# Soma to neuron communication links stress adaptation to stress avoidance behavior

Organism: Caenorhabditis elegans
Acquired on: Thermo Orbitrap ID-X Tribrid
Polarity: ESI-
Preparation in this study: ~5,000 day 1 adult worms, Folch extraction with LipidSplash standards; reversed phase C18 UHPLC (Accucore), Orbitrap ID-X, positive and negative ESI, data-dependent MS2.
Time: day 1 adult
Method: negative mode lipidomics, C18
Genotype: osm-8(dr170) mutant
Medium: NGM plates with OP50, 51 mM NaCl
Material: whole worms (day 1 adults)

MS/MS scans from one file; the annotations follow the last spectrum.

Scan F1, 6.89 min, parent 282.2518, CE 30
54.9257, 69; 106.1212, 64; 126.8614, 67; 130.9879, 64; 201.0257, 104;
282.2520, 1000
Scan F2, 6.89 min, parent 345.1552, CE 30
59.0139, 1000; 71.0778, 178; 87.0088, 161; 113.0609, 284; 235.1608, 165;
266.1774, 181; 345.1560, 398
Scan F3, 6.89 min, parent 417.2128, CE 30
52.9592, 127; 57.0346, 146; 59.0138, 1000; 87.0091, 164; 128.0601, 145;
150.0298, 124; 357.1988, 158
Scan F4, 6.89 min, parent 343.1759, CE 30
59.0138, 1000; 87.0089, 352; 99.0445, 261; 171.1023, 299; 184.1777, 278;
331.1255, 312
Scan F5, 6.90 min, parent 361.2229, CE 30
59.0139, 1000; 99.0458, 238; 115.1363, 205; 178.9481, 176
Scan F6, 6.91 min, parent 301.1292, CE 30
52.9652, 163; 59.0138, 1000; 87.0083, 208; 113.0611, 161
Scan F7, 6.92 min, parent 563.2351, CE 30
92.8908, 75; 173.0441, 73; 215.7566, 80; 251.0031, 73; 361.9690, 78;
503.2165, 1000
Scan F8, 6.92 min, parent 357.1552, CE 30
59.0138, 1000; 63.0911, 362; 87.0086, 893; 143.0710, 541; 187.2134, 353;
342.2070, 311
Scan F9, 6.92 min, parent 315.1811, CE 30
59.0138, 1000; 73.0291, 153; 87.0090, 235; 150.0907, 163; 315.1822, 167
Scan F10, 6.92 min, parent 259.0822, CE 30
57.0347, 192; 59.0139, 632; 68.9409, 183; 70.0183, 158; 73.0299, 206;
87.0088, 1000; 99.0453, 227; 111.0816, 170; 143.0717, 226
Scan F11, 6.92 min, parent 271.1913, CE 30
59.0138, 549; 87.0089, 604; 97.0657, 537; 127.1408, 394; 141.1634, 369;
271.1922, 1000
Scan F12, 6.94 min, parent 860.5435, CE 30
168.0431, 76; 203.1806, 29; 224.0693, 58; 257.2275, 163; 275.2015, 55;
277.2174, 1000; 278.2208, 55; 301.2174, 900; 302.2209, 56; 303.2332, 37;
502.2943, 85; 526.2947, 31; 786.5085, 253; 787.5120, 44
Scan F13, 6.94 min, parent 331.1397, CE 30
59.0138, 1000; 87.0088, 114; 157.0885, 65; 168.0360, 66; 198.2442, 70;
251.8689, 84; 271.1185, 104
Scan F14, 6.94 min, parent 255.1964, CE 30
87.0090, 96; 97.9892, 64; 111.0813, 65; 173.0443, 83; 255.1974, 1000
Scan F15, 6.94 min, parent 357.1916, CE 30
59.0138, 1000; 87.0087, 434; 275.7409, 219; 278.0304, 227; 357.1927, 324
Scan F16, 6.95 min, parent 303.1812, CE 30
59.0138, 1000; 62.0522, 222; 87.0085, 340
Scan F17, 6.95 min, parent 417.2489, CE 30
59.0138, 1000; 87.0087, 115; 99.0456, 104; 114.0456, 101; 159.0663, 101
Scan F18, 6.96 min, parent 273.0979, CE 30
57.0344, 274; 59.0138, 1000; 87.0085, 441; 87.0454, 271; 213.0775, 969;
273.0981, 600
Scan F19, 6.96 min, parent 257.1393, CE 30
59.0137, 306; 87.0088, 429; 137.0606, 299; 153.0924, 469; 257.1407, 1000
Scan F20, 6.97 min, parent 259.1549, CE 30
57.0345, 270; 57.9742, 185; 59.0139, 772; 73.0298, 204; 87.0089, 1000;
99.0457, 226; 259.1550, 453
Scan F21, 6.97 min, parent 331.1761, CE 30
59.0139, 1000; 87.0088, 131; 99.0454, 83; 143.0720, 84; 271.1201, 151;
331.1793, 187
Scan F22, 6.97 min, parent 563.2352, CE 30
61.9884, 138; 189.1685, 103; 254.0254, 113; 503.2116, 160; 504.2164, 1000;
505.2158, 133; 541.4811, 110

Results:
F1 (282.2518): No annotation.
F2 (345.1552): Fragments: 113.0609 C6H9O2-, 59.0139 C2H3O2-. The ion is C16H25O8-.
F3 (417.2128): Peaks explained: 87.0091 C3H3O3-, 59.0138 C2H3O2-. The ion is C20H33O9-.
F4 (343.1759): The ion is C17H27O7-.
F5 (361.2229): The ion is C18H33O7-.
F6 (301.1292): The ion is C14H21O7-.
F7 (563.2351): No annotation.
F8 (357.1552): The ion is C17H25O8-.
F9 (315.1811): Main product ions: 87.0090 C3H3O3-, 73.0291 C3H5O2-, 59.0138 C2H3O2-. The ion is C16H27O6-.
F10 (259.0822): Fragments: 87.0088 C3H3O3-, 59.0139 C2H3O2-. The ion is C11H15O7-.
F11 (271.1913): The ion is C15H27O4-.
F12 (860.5435): Fragments are those of a phosphatidylcholine. Mass fits PC 18:3_20:5, C46H76NO8P, as [M+CH3COO]-. Double-bond positions are not determined.
F13 (331.1397): Fragment formulas: 271.1185 C13H19O6-, 87.0088 C3H3O3-, 59.0138 C2H3O2-. The ion is C15H23O8-.
F14 (255.1964): The ion is C15H27O3-.
F15 (357.1916): The ion is C18H29O7-.
F16 (303.1812): Main product ions: 87.0085 C3H3O3-, 59.0138 C2H3O2-. The ion is C15H27O6-.
F17 (417.2489): The ion is C21H37O8-.
F18 (273.0979): The ion is C12H17O7-.
F19 (257.1393): Assigned ions: 153.0924 C9H13O2-, 137.0606 C8H9O2-, 87.0088 C3H3O3-, 59.0137 C2H3O2-. The ion is C13H21O5-.
F20 (259.1549): The ion is C13H23O5-.
F21 (331.1761): The ion is C16H27O7-.
F22 (563.2352): No confident match or formula.
